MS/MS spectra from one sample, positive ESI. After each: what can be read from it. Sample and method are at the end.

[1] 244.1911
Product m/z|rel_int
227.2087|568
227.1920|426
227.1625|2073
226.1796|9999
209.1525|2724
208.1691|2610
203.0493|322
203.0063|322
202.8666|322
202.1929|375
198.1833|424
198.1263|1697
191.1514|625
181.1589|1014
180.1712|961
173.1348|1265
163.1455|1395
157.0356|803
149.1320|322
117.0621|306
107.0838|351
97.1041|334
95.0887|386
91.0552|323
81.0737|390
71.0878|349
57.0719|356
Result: C13H26NO3+; most likely C13H25NO3 as [M+H]+. No structure assigned. Estimated probability 0.95. tR 24.4 min.
Peak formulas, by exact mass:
- m/z 181.1589 C12H21O+ (loss of CH5NO2)
- m/z 208.1691 C13H22NO+ (loss of 2 H2O)
- m/z 209.1525 C13H21O2+ (loss of H2O + NH3)
- m/z 226.1796 C13H24NO2+ (loss of H2O)
- m/z 227.1625 C13H23O3+ (loss of NH3)
Candidates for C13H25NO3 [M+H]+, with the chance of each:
- 32% N-Undecanoylglycine, CCCCCCCCCCC(=O)NCC(=O)O
- 68% other

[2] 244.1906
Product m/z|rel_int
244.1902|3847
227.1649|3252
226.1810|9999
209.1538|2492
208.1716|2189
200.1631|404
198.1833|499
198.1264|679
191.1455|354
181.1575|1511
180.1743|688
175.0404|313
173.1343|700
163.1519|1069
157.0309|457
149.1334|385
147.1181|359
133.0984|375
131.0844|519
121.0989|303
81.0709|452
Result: C13H26NO3+; most likely C13H25NO3 as [M+H]+. No structure assigned. Estimated probability 0.84. tR 24.4 min.
Peak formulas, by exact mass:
- m/z 81.0709 C6H9+ (loss of C7H17NO3)
- m/z 131.0844 C10H11+ (loss of C3H15NO3)
- m/z 173.1343 C13H17+ (loss of H9NO3)
- m/z 180.1743 C12H22N+ (loss of CH2O2 + H2O)
- m/z 181.1575 C12H21O+ (loss of CH5NO2)
- m/z 200.1631 C11H22NO2+ (loss of C2H4O)
- m/z 208.1716 C13H22NO+ (loss of 2 H2O)
- m/z 209.1538 C13H21O2+ (loss of H2O + NH3)
- m/z 226.1810 C13H24NO2+ (loss of H2O)
- m/z 227.1649 C13H23O3+ (loss of NH3)
- m/z 244.1902 C13H26NO3+ (precursor)

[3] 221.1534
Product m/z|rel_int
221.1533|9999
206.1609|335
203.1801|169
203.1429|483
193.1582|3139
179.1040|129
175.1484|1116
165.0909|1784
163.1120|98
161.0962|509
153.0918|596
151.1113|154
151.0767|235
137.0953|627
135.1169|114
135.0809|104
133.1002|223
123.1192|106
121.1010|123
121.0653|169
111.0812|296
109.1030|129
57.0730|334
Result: The ion is C14H21O2+. Estimated probability 1.00. tR 22.4 min.
Peak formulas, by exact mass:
- m/z 111.0812 C7H11O+ (loss of C7H10O)
- m/z 121.0653 C8H9O+ (loss of C6H12O)
- m/z 133.1002 C10H13+ (loss of C4H8O2)
- m/z 137.0953 C9H13O+ (loss of C5H8O)
- m/z 151.0767 C9H11O2+ (loss of C5H10)
- m/z 151.1113 C10H15O+ (loss of C4H6O)
- m/z 153.0918 C9H13O2+ (loss of C5H8)
- m/z 161.0962 C11H13O+ (loss of C3H8O)
- m/z 165.0909 C10H13O2+ (loss of C4H8)
- m/z 175.1484 C13H19+ (loss of CH2O2)
- m/z 193.1582 C13H21O+ (loss of CO)
- m/z 203.1429 C14H19O+ (loss of H2O)
- m/z 221.1533 C14H21O2+ (precursor)

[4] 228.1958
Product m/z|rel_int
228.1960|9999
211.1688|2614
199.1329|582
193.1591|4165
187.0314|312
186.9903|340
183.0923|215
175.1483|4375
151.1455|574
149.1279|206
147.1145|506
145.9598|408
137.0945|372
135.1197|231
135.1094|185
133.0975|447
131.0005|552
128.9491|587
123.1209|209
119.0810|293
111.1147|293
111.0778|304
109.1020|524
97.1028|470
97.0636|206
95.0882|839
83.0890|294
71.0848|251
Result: The ion is C13H26NO2+. Estimated probability 1.00. tR 24.6 min.
Peak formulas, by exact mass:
- m/z 71.0848 C5H11+ (loss of C8H15NO2)
- m/z 97.0636 C6H9O+ (loss of C7H17NO)
- m/z 97.1028 C7H13+ (loss of C6H13NO2)
- m/z 109.1020 C8H13+ (loss of C5H13NO2)
- m/z 175.1483 C13H19+ (loss of 2 H2O + NH3)
- m/z 193.1591 C13H21O+ (loss of H2O + NH3)
- m/z 211.1688 C13H23O2+ (loss of NH3)
- m/z 228.1960 C13H26NO2+ (precursor)

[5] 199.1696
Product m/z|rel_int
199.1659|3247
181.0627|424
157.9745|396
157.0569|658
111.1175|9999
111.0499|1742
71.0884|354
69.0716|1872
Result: The ion is C12H23O2+. Estimated probability 0.92. tR 22.6 min.
Peak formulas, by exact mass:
- m/z 69.0716 C5H9+ (loss of C7H14O2)
- m/z 111.1175 C8H15+ (loss of C4H8O2)

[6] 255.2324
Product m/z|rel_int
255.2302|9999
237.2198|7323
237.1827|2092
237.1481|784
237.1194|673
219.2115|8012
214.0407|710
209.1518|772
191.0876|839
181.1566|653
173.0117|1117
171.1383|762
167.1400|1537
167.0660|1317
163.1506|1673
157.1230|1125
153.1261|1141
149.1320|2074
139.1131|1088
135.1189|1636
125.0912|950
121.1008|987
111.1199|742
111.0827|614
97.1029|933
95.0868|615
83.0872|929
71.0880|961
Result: The ion is C16H31O2+. Estimated probability 1.00. tR 23.6 min.
Peak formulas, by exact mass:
- m/z 83.0872 C6H11+ (loss of C10H20O2)
- m/z 95.0868 C7H11+ (loss of C9H20O2)
- m/z 97.1029 C7H13+ (loss of C9H18O2)
- m/z 121.1008 C9H13+ (loss of C7H18O2)
- m/z 139.1131 C9H15O+ (loss of C7H16O)
- m/z 157.1230 C9H17O2+ (loss of C7H14)
- m/z 171.1383 C10H19O2+ (loss of C6H12)
- m/z 219.2115 C16H27+ (loss of 2 H2O)
- m/z 237.2198 C16H29O+ (loss of H2O)
- m/z 255.2302 C16H31O2+ (precursor)

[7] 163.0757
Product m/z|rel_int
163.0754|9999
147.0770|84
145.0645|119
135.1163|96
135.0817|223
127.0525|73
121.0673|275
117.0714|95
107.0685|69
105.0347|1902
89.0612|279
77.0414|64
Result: The ion is C10H11O2+. Estimated probability 1.00. tR 21.9 min.
Peak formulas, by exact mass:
- m/z 105.0347 C7H5O+ (loss of C3H6O)
- m/z 117.0714 C9H9+ (loss of CH2O2)
- m/z 135.0817 C9H11O+ (loss of CO)
- m/z 145.0645 C10H9O+ (loss of H2O)
- m/z 163.0754 C10H11O2+ (precursor)
Candidates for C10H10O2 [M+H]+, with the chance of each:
- 48% Benzoylacetone, CC(=O)CC(=O)c1ccccc1
- 10% Allyl benzoate, C=CCOC(=O)c1ccccc1
- 42% other

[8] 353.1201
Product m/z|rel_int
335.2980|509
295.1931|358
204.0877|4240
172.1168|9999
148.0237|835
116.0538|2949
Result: No confident match or formula. tR 24.7 min.

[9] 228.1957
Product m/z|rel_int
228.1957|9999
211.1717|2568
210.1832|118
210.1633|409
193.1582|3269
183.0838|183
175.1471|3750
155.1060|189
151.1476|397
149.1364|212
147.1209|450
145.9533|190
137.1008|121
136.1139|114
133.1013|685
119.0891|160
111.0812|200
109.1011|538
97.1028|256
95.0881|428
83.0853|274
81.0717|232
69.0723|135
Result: The ion is C13H26NO2+. Class: Fatty Acyls. Estimated probability 1.00. tR 24.7 min.
Peak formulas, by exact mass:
- m/z 83.0853 C6H11+ (loss of C7H15NO2)
- m/z 97.1028 C7H13+ (loss of C6H13NO2)
- m/z 109.1011 C8H13+ (loss of C5H13NO2)
- m/z 111.0812 C7H11O+ (loss of C6H15NO)
- m/z 133.1013 C10H13+ (loss of C3H13NO2)
- m/z 151.1476 C11H19+ (loss of C2H7NO2)
- m/z 155.1060 C9H15O2+ (loss of C4H11N)
- m/z 175.1471 C13H19+ (loss of 2 H2O + NH3)
- m/z 193.1582 C13H21O+ (loss of H2O + NH3)
- m/z 211.1717 C13H23O2+ (loss of NH3)
- m/z 228.1957 C13H26NO2+ (precursor)

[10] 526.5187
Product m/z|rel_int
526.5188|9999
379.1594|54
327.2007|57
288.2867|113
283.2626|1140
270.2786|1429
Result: C33H68NO3+; most likely C33H67NO3 as [M+H]+. No structure assigned. Class: Fatty Acyls. Estimated probability 0.91. tR 25.0 min.
Peak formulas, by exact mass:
- m/z 270.2786 C17H36NO+
- m/z 283.2626 C18H35O2+
- m/z 526.5188 C33H68NO3+ (precursor)

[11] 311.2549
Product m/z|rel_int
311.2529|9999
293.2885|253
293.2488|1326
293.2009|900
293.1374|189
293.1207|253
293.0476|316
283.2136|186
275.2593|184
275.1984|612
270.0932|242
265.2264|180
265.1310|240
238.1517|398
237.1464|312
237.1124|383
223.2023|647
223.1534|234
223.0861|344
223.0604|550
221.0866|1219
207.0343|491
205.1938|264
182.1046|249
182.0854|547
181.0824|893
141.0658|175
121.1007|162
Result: No annotation. tR 22.7 min.

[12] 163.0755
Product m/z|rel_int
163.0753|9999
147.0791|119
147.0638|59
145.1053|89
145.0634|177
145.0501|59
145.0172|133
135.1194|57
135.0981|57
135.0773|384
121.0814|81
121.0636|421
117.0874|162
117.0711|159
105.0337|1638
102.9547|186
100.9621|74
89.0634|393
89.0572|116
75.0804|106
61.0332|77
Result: C10H11O2+; most likely C10H10O2 as [M+H]+. No structure assigned. Estimated probability 0.93. tR 21.6 min.
Peak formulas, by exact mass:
- m/z 105.0337 C7H5O+ (loss of C3H6O)
- m/z 117.0711 C9H9+ (loss of CH2O2)
- m/z 121.0636 C8H9O+ (loss of C2H2O)
- m/z 163.0753 C10H11O2+ (precursor)
Candidates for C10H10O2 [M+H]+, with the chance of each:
- 36% Benzoylacetone, CC(=O)CC(=O)c1ccccc1
- 16% 6-methyl-1a,3a,4,6b-tetrahydroindeno[4,5-b]oxiren-5-one, CC1=C2C(C=CC3OC23)CC1=O
- 15% 1-(7-methoxycyclohepta-1,3,4,6-tetraen-1-yl)ethanone, COC1=CC=C=CC=C1C(C)=O
- 33% other

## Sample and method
MS platform: TripleTOF 5600
Study design: Aspergillus sydowii was grown at optimal (1 M) and saturated (5.13 M) NaCl to study the metabolome under hypersaline stress. Culture supernatants were compared with their matching salt media controls without the fungus.
Method: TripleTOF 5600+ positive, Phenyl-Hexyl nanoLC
Treatment: 5.13 M NaCl
Run type: medium control
Material: culture medium
Project: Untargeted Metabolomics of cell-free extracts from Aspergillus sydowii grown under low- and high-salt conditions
Keywords: untargeted metabolomics, exometabolome, aspergillus
